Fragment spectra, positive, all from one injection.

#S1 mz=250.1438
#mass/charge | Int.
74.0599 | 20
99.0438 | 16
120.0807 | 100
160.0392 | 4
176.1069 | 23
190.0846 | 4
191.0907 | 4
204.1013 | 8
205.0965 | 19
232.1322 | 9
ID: The ion is C14H20NO3+. RT 7.7 min.
Assigned peaks: 74.0599 C3H8NO+ | 99.0438 C5H7O2+ | 120.0807 C8H10N+ | 176.1069 C11H14NO+ | 204.1013 C12H14NO2+ | 232.1322 C14H18NO2+

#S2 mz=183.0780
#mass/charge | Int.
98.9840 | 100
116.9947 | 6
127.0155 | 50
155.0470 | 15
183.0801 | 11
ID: C6H15O4P, seen as [M+H]+; assigned to Triethyl phosphate, CCOP(=O)(OCC)OCC. Class: Organic phosphoric acids and derivatives. RT 7.8 min.
Ranked candidates for C6H15O4P [M+H]+: Triethyl phosphate, CCOP(=O)(OCC)OCC (0.98) | none of these (0.02)
Assigned peaks: 98.9840 H4O4P+ | 127.0155 C2H8O4P+ | 155.0470 C4H12O4P+ | 183.0801 precursor

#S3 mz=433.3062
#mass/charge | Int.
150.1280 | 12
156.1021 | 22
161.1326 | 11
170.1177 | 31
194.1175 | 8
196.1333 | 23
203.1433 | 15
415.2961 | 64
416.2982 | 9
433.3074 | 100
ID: The ion is C25H41N2O4+. RT 7.8 min.
Assigned peaks: 150.1280 C10H16N+ | 156.1021 C8H14NO2+ | 161.1326 C12H17+ | 170.1177 C9H16NO2+ | 194.1175 C11H16NO2+ | 196.1333 C11H18NO2+ | 203.1433 C14H19O+ | 415.2961 C25H39N2O3+ | 433.3074 precursor

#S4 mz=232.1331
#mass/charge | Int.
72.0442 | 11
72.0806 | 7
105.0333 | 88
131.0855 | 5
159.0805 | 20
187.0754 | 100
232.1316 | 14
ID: The ion is C14H18NO2+. RT 7.9 min.
Assigned peaks: 72.0442 C3H6NO+ | 72.0806 C4H10N+ | 105.0333 C7H5O+ | 131.0855 C10H11+ | 159.0805 C11H11O+ | 187.0754 C12H11O2+ | 232.1316 precursor

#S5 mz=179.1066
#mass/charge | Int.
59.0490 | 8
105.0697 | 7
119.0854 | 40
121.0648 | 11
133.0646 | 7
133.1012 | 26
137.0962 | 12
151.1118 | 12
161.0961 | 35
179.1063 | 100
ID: Likely formula C11H14O2 ([M+H]+, ion C11H15O2+). RT 8.0 min.
Ranked candidates: Loliolide, CC1(C)CC(O)CC2(C)OC(=O)C=C12 as [M+H-H2O]+ (0.19) | 4a,7-dimethyl-6,8a-dihydro-5H-chromen-2-one, CC1=CC2OC(=O)C=CC2(C)CC1 as [M+H]+ (0.04) | none of these (0.77)
Assigned peaks: 59.0490 C3H7O+ | 105.0697 C8H9+ | 119.0854 C9H11+ | 121.0648 C8H9O+ | 133.0646 C9H9O+ | 133.1012 C10H13+ | 137.0962 C9H13O+ | 151.1118 C10H15O+ | 161.0961 C11H13O+ | 179.1063 precursor

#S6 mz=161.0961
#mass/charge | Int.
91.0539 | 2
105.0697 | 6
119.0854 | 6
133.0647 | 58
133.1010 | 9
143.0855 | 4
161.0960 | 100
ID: The ion is C11H13O+. Co-elutes with S5, which gives this ion as a fragment: possibly formed in the source. RT 8.0 min.
Assigned peaks: 105.0697 C8H9+ | 119.0854 C9H11+ | 133.0647 C9H9O+ | 133.1010 C10H13+ | 143.0855 C11H11+ | 161.0960 precursor

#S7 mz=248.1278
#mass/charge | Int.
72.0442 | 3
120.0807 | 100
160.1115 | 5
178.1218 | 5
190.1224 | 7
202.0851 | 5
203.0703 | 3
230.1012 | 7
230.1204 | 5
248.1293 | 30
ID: Likely formula C14H17NO3 ([M+H]+, ion C14H18NO3+). RT 8.1 min.
Ranked candidates for C14H17NO3 [M+H]+: 2-(3-methylbut-2-enoylamino)-3-phenylpropanoic acid, CC(C)=CC(=O)NC(Cc1ccccc1)C(=O)O (0.20) | none of these (0.80)
Assigned peaks: 120.0807 C8H10N+ | 160.1115 C11H14N+ | 178.1218 C11H16NO+ | 190.1224 C12H16NO+ | 248.1293 precursor

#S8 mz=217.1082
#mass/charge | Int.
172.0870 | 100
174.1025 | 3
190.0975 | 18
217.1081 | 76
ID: Likely formula C11H12N4O ([M+H]+, ion C11H13N4O+). RT 8.2 min.
Assigned peaks: 172.0870 C10H10N3+ | 190.0975 C10H12N3O+ | 217.1081 precursor

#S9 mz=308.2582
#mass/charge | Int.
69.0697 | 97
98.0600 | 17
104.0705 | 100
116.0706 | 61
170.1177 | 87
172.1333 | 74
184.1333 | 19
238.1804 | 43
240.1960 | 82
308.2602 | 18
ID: The ion is C19H34NO2+. RT 8.3 min.
Assigned peaks: 69.0697 C5H9+ | 98.0600 C5H8NO+ | 104.0705 C4H10NO2+ | 116.0706 C5H10NO2+ | 170.1177 C9H16NO2+ | 172.1333 C9H18NO2+ | 184.1333 C10H18NO2+ | 238.1804 C14H24NO2+ | 240.1960 C14H26NO2+ | 308.2602 precursor

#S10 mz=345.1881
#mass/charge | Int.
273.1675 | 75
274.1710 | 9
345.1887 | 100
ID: Likely formula C15H30O7 ([M+Na]+, ion C15H30NaO7+). RT 8.5 min.
Ranked candidates for C15H30O7 [M+Na]+: CC(O)COC(C)COC(C)COC(C)COCCC(=O)O (0.22) | CC(O)COC(C)COC(C)COC(C)COC(C)C(=O)O (in silico) (0.12) | CCCCOCCOCCOCCOCCOCCC(=O)O (0.07) | none of these (0.59)
Assigned peaks: 273.1675 C12H26NaO5+ | 345.1887 precursor

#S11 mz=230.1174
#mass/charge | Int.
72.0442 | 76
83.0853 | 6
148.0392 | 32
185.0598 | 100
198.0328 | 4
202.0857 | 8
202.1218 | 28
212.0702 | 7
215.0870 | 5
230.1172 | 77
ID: The ion is C14H16NO2+. RT 8.8 min.
Assigned peaks: 72.0442 C3H6NO+ | 83.0853 C6H11+ | 148.0392 C8H6NO2+ | 185.0598 C12H9O2+ | 202.0857 C12H12NO2+ | 202.1218 C13H16NO+ | 230.1172 precursor

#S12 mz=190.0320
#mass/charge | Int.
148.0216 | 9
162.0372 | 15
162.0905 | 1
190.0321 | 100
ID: The ion is C10H8NOS+. RT 9.0 min.
Ranked candidates for C10H9NO2S [M+H-H2O]+: 3-(1,3-benzothiazol-2-yl)propanoic acid, O=C(O)CCc1nc2ccccc2s1 (0.30) | none of these (0.70)
Assigned peaks: 148.0216 C8H6NS+ | 162.0372 C9H8NS+ | 190.0321 precursor

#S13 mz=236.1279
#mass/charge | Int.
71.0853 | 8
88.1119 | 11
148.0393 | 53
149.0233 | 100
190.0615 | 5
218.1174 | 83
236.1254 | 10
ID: Likely formula C13H17NO3 ([M+H]+, ion C13H18NO3+). RT 9.0 min.
Ranked candidates for C13H17NO3 [M+H]+: 2-(2-methylbutylcarbamoyl)benzoic acid, CCC(C)CNC(=O)c1ccccc1C(=O)O (0.20) | 2-(3-methylbutylcarbamoyl)benzoic acid, CC(C)CCNC(=O)c1ccccc1C(=O)O (0.05) | none of these (0.75)
Assigned peaks: 71.0853 C5H11+ | 88.1119 C5H14N+ | 148.0393 C8H6NO2+ | 149.0233 C8H5O3+ | 218.1174 C13H16NO2+ | 236.1254 precursor

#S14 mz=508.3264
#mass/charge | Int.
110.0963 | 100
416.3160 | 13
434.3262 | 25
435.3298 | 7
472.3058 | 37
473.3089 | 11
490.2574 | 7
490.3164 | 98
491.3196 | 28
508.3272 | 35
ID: The ion is C28H46NO7+. RT 9.1 min.
Assigned peaks: 110.0963 C7H12N+ | 416.3160 C26H42NO3+ | 434.3262 C26H44NO4+ | 472.3058 C28H42NO5+ | 490.3164 C28H44NO6+ | 508.3272 precursor

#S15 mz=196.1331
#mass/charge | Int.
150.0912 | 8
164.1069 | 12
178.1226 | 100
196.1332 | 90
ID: The ion is C11H18NO2+. RT 9.1 min.
Assigned peaks: 150.0912 C9H12NO+ | 164.1069 C10H14NO+ | 178.1226 C11H16NO+ | 196.1332 precursor

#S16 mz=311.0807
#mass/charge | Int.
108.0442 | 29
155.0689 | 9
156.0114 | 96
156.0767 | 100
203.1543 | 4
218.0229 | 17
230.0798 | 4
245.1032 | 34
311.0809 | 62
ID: C12H14N4O4S, seen as [M+H]+. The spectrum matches Sulfadimethoxine, COc1cc(NS(=O)(=O)c2ccc(N)cc2)nc(OC)n1 (MSI level 2). RT 9.1 min.
Assigned peaks: 108.0442 C6H6NO+ | 156.0114 C6H6NO2S+ (*S(=O)(=O)c1ccc(N)cc1) | 156.0767 C6H10N3O2+ (*Nc1cc(OC)nc(OC)n1) | 218.0229 C6H8N3O4S+ (*S(=O)(=O)Nc1cc(OC)nc(OC)n1) | 245.1032 C12H13N4O2+ | 311.0809 precursor

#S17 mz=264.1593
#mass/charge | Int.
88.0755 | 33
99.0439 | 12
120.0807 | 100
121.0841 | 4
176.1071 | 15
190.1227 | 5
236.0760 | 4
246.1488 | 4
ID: The ion is C15H22NO3+. RT 9.2 min.
Assigned peaks: 88.0755 C4H10NO+ | 99.0439 C5H7O2+ | 120.0807 C8H10N+ | 176.1071 C11H14NO+ | 190.1227 C12H16NO+ | 246.1488 C15H20NO2+

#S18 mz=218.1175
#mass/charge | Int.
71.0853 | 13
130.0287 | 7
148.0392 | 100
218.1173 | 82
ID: The ion is C13H16NO2+. RT 9.2 min.
Assigned peaks: 71.0853 C5H11+ | 148.0392 C8H6NO2+ | 218.1173 precursor

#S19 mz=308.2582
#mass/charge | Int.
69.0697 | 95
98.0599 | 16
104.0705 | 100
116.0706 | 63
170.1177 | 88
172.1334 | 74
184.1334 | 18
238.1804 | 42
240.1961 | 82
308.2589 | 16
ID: The ion is C19H34NO2+. RT 9.3 min.
Assigned peaks: 69.0697 C5H9+ | 98.0599 C5H8NO+ | 104.0705 C4H10NO2+ | 116.0706 C5H10NO2+ | 170.1177 C9H16NO2+ | 172.1334 C9H18NO2+ | 184.1334 C10H18NO2+ | 238.1804 C14H24NO2+ | 240.1961 C14H26NO2+ | 308.2589 precursor

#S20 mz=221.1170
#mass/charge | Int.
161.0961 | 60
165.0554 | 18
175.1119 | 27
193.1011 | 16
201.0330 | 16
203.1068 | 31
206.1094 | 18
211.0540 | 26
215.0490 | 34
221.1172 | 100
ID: The ion is C13H17O3+. RT 9.6 min.
Assigned peaks: 161.0961 C11H13O+ | 165.0554 C9H9O3+ | 175.1119 C12H15O+ | 203.1068 C13H15O2+ | 221.1172 precursor

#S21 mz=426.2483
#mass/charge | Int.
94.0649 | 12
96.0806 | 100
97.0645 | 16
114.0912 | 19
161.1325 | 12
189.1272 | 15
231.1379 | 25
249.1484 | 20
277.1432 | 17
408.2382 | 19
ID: The ion is C22H36NO7+. RT 9.6 min.
Assigned peaks: 94.0649 C6H8N+ | 96.0806 C6H10N+ | 97.0645 C6H9O+ | 114.0912 C6H12NO+ | 161.1325 C12H17+ | 189.1272 C13H17O+ | 231.1379 C15H19O2+ | 249.1484 C15H21O3+ | 277.1432 C16H21O4+ | 408.2382 C22H34NO6+

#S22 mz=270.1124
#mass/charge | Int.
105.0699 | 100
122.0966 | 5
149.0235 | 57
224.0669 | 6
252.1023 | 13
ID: Likely formula C16H15NO3 ([M+H]+, ion C16H16NO3+). RT 9.7 min.
Ranked candidates for C16H15NO3 [M+H]+: N-Phenethyl-phthalamic acid, O=C(O)c1ccccc1C(=O)NCCc1ccccc1 (0.48) | none of these (0.52)
Assigned peaks: 105.0699 C8H9+ | 122.0966 C8H12N+ | 149.0235 C8H5O3+ | 252.1023 C16H14NO2+

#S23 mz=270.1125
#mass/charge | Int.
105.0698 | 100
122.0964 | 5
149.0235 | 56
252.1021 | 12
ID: Likely formula C16H15NO3 ([M+H]+, ion C16H16NO3+). RT 10.0 min.
Ranked candidates for C16H15NO3 [M+H]+: N-Phenethyl-phthalamic acid, O=C(O)c1ccccc1C(=O)NCCc1ccccc1 (0.48) | none of these (0.52)
Assigned peaks: 105.0698 C8H9+ | 122.0964 C8H12N+ | 149.0235 C8H5O3+ | 252.1021 C16H14NO2+

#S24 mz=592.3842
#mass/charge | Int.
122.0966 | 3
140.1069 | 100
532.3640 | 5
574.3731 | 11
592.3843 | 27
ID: The ion is C33H54NO8+. RT 10.0 min.
Assigned peaks: 140.1069 C8H14NO+ | 532.3640 C31H50NO6+ | 574.3731 C33H52NO7+ | 592.3843 precursor

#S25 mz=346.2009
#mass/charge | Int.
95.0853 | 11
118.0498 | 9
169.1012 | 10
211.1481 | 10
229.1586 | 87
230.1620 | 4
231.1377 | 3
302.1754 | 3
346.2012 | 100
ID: The ion is C20H28NO4+. RT 10.1 min.
Assigned peaks: 95.0853 C7H11+ | 118.0498 C4H8NO3+ | 169.1012 C13H13+ | 211.1481 C16H19+ | 229.1586 C16H21O+ | 346.2012 precursor

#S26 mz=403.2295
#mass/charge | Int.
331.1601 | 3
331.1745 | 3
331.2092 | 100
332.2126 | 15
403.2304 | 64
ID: Likely formula C18H36O8 ([M+Na]+, ion C18H36NaO8+). RT 10.3 min.
Ranked candidates for C18H36O8 [M+Na]+: CCC(C)COCCOCCOCCOCCOCCOCCC(=O)O (0.24) | CC(O)COC(C)COC(C)COC(C)COC(C)COCCC(=O)O (0.23) | CCCCCOCCOCCOCCOCCOCCOCCC(=O)O (0.04) | none of these (0.49)
Assigned peaks: 331.2092 C15H32NaO6+ | 403.2304 precursor

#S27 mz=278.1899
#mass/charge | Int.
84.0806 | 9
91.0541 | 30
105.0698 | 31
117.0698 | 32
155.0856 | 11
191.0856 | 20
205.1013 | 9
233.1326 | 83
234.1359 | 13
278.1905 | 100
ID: [M+H]+ of Amitriptyline (C20H23N); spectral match. CN(C)CCC=C1c2ccccc2CCc2ccccc21. RT 10.4 min.
Assigned peaks: 84.0806 C5H10N+ | 91.0541 C7H7+ benzyl/tropylium | 105.0698 C8H9+ | 117.0698 C9H9+ | 155.0856 C12H11+ | 191.0856 C15H11+ | 205.1013 C16H13+ (*C=C1c2ccccc2CCc2ccccc21) | 233.1326 C18H17+ | 278.1905 precursor

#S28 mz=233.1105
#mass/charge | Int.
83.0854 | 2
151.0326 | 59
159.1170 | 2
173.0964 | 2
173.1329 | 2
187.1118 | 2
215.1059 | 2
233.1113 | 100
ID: Likely formula C13H16N2S ([M+H]+, ion C13H17N2S+). RT 10.6 min.
Ranked candidates for C13H16N2S [M+H]+: N-Cyclohexyl-1,3-benzothiazol-2-amine, c1ccc2sc(NC3CCCCC3)nc2c1 (0.33) | none of these (0.67)
Assigned peaks: 151.0326 C7H7N2S+ | 233.1113 precursor

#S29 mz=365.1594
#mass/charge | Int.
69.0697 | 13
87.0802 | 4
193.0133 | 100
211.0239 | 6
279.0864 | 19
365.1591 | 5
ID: Tentative composition C19H25O7+. RT 10.9 min.
Assigned peaks: 69.0697 C5H9+ | 193.0133 C9H5O5+ | 211.0239 C9H7O6+ | 279.0864 C14H15O6+ | 365.1591 precursor

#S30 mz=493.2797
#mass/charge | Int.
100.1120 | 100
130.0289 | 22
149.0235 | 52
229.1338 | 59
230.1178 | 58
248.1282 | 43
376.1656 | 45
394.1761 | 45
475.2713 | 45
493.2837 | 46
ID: The ion is C28H37N4O4+. Class: Benzene and substituted derivatives. RT 11.0 min.
Assigned peaks: 100.1120 C6H14N+ | 149.0235 C8H5O3+ | 229.1338 C14H17N2O+ | 230.1178 C14H16NO2+ | 248.1282 C14H18NO3+ | 376.1656 C22H22N3O3+ | 394.1761 C22H24N3O4+ | 475.2713 C28H35N4O3+ | 493.2837 precursor

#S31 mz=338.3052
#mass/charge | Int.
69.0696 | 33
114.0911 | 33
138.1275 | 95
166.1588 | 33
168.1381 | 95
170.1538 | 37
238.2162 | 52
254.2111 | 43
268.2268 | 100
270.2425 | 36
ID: The ion is C21H40NO2+. RT 11.0 min.
Assigned peaks: 69.0696 C5H9+ | 114.0911 C6H12NO+ | 138.1275 C9H16N+ | 166.1588 C11H20N+ | 168.1381 C10H18NO+ | 170.1538 C10H20NO+ | 238.2162 C15H28NO+ | 254.2111 C15H28NO2+ | 268.2268 C16H30NO2+ | 270.2425 C16H32NO2+

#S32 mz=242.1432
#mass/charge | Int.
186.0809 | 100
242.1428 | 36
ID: C10H19N5S, seen as [M+H]+; assigned to Terbutryn, CCNc1nc(NC(C)(C)C)nc(SC)n1. RT 11.0 min.
Ranked candidates for C10H19N5S [M+H]+: Terbutryn, CCNc1nc(NC(C)(C)C)nc(SC)n1 (0.95) | none of these (0.05)
Assigned peaks: 186.0809 C6H12N5S+ (*Nc1nc(NCC)nc(SC)n1) | 242.1428 precursor

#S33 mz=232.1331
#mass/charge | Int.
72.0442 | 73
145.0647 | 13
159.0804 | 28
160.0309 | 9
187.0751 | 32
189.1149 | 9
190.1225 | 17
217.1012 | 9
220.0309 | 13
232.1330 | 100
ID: The ion is C14H18NO2+. RT 11.1 min.
Assigned peaks: 72.0442 C3H6NO+ | 145.0647 C10H9O+ | 159.0804 C11H11O+ | 187.0751 C12H11O2+ | 189.1149 C12H15NO+• | 190.1225 C12H16NO+ | 232.1330 precursor

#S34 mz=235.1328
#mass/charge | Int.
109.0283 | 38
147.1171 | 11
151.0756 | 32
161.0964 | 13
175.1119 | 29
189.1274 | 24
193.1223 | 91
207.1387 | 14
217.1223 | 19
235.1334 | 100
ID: The ion is C14H19O3+. RT 11.2 min.
Assigned peaks: 109.0283 C6H5O2+ | 147.1171 C11H15+ | 151.0756 C9H11O2+ | 161.0964 C11H13O+ | 175.1119 C12H15O+ | 189.1274 C13H17O+ | 193.1223 C12H17O2+ | 207.1387 C13H19O2+ | 217.1223 C14H17O2+ | 235.1334 precursor

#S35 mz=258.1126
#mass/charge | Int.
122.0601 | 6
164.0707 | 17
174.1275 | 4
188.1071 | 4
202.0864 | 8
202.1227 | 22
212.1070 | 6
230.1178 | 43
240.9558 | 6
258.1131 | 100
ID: The ion is C15H16NO3+. RT 11.3 min.
Assigned peaks: 122.0601 C7H8NO+ | 164.0707 C9H10NO2+ | 174.1275 C12H16N+ | 188.1071 C12H14NO+ | 202.0864 C12H12NO2+ | 202.1227 C13H16NO+ | 212.1070 C14H14NO+ | 230.1178 C14H16NO2+ | 258.1131 precursor

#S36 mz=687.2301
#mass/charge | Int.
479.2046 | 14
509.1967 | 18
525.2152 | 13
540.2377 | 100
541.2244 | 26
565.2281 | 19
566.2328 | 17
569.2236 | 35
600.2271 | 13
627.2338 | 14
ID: Unknown. RT 11.3 min.

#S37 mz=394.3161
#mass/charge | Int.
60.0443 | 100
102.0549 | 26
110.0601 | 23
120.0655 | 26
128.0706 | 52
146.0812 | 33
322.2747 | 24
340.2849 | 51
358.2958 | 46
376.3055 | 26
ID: The ion is C20H44NO6+. RT 11.3 min.
Assigned peaks: 60.0443 C2H6NO+ | 102.0549 C4H8NO2+ | 110.0601 C6H8NO+ | 120.0655 C4H10NO3+ | 128.0706 C6H10NO2+ | 146.0812 C6H12NO3+ | 322.2747 C20H36NO2+ | 340.2849 C20H38NO3+ | 358.2958 C20H40NO4+ | 376.3055 C20H42NO5+

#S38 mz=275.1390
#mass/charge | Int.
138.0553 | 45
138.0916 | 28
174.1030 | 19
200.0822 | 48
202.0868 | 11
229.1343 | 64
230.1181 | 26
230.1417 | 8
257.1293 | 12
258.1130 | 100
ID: The ion is C15H19N2O3+. RT 11.3 min.
Assigned peaks: 138.0553 C7H8NO2+ | 138.0916 C8H12NO+ | 174.1030 C12H14O+• | 200.0822 C13H12O2+• | 229.1343 C14H17N2O+ | 230.1181 C14H16NO2+ | 257.1293 C15H17N2O2+ | 258.1130 C15H16NO3+

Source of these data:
Source given for the study: environmental samples
Mass spectrometer: Q Exactive
Preparation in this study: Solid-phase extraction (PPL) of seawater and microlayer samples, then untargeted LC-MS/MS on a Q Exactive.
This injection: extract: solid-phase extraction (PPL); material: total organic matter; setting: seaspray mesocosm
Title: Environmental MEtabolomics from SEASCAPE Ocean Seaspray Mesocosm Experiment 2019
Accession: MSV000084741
